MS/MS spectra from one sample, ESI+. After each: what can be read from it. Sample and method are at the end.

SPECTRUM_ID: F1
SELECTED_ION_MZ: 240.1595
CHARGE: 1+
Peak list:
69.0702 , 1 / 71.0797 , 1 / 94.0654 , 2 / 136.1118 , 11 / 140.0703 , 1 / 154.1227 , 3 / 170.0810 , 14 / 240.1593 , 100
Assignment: Ion C13H22NO3+, likely [M+H]+ of C13H21NO3; structure open. (p = 0.71). Retention time: 214 s.
Assigned peaks: 240.1593 C13H22NO3+ (precursor); 170.0810 C8H12NO3+; 154.1227 C9H16NO+; 140.0703 C7H10NO2+; 136.1118 C9H14N+; 94.0654 C6H8N+; 69.0702 C5H9+

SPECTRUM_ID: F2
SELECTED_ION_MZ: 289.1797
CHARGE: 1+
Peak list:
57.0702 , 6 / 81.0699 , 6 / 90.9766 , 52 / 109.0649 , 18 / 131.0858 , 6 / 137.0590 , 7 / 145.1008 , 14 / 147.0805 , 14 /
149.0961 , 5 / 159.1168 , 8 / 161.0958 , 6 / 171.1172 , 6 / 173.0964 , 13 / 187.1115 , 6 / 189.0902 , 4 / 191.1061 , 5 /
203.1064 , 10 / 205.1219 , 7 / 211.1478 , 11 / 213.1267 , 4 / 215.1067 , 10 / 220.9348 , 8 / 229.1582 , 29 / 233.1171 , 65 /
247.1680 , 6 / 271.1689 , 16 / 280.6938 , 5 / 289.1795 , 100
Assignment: Ion formula C18H25O3+; adduct and structure open. (p = 0.99). Retention time: 219 s.
Assigned peaks: 289.1795 C18H25O3+ (precursor); 271.1689 C18H23O2+; 233.1171 C14H17O3+; 229.1582 C16H21O+; 215.1067 C14H15O2+; 213.1267 C15H17O+; 211.1478 C16H19+; 205.1219 C13H17O2+; 203.1064 C13H15O2+; 191.1061 C12H15O2+; 189.0902 C12H13O2+; 187.1115 C13H15O+; 173.0964 C12H13O+; 171.1172 C13H15+; 161.0958 C11H13O+; 159.1168 C12H15+; 149.0961 C10H13O+; 147.0805 C10H11O+; 145.1008 C11H13+; 137.0590 C8H9O2+; 131.0858 C10H11+; 109.0649 C7H9O+; 81.0699 C6H9+; 57.0702 C4H9+

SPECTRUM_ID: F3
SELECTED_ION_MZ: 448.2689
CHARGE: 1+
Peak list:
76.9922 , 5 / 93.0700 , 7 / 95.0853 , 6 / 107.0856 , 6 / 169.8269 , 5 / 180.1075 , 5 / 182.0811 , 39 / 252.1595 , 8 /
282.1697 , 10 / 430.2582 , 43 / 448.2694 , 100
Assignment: Best ion formula, uncertain: C25H38NO6+. This ion alone may not settle the call. (p = 0.69). Retention time: 224 s.
Assigned peaks: 448.2694 C25H38NO6+ (precursor); 430.2582 C25H36NO5+; 282.1697 C15H24NO4+; 252.1595 C14H22NO3+; 182.0811 C9H12NO3+; 107.0856 C8H11+; 95.0853 C7H11+; 93.0700 C7H9+

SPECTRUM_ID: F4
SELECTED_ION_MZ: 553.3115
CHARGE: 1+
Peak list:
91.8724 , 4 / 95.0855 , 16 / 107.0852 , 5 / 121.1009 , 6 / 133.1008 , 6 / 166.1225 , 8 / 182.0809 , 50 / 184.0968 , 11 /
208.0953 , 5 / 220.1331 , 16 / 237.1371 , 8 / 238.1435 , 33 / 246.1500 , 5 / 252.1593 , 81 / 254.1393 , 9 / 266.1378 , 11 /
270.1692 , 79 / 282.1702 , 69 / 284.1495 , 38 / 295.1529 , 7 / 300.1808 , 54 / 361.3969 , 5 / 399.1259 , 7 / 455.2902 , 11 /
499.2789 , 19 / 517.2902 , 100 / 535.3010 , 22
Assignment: Best ion formula, uncertain: C28H45N2O9+. (p = 0.77). Retention time: 227 s.
Assigned peaks: 535.3010 C28H43N2O8+; 517.2902 C28H41N2O7+; 499.2789 C28H39N2O6+; 455.2902 C27H39N2O4+; 300.1808 C15H26NO5+; 284.1495 C14H22NO5+; 282.1702 C15H24NO4+; 270.1692 C14H24NO4+; 266.1378 C14H20NO4+; 254.1393 C13H20NO4+; 252.1593 C14H22NO3+; 238.1435 C13H20NO3+; 220.1331 C13H18NO2+; 184.0968 C9H14NO3+; 182.0809 C9H12NO3+; 166.1225 C10H16NO+; 107.0852 C8H11+; 95.0855 C7H11+

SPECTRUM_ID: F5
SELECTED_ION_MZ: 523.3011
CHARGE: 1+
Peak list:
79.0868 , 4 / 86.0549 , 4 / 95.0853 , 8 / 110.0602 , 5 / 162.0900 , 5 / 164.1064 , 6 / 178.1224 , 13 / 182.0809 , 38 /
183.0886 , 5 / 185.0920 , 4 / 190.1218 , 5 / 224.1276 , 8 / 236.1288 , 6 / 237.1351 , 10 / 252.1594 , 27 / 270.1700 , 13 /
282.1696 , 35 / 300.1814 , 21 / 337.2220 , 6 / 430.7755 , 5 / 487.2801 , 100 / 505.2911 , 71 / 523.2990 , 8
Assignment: Best ion formula, uncertain: C27H43N2O8+. (p = 0.79). Retention time: 232 s.
Assigned peaks: 523.2990 C27H43N2O8+ (precursor); 505.2911 C27H41N2O7+; 487.2801 C27H39N2O6+; 337.2220 C16H33O7+; 300.1814 C15H26NO5+; 282.1696 C15H24NO4+; 270.1700 C14H24NO4+; 252.1594 C14H22NO3+; 237.1351 C13H19NO3+•; 236.1288 C13H18NO3+; 224.1276 C12H18NO3+; 190.1218 C12H16NO+; 185.0920 C8H13N2O3+; 182.0809 C9H12NO3+; 178.1224 C11H16NO+; 164.1064 C10H14NO+; 110.0602 C6H8NO+; 95.0853 C7H11+

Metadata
Source given for the study: environmental samples
Instrument: Q Exactive
Sample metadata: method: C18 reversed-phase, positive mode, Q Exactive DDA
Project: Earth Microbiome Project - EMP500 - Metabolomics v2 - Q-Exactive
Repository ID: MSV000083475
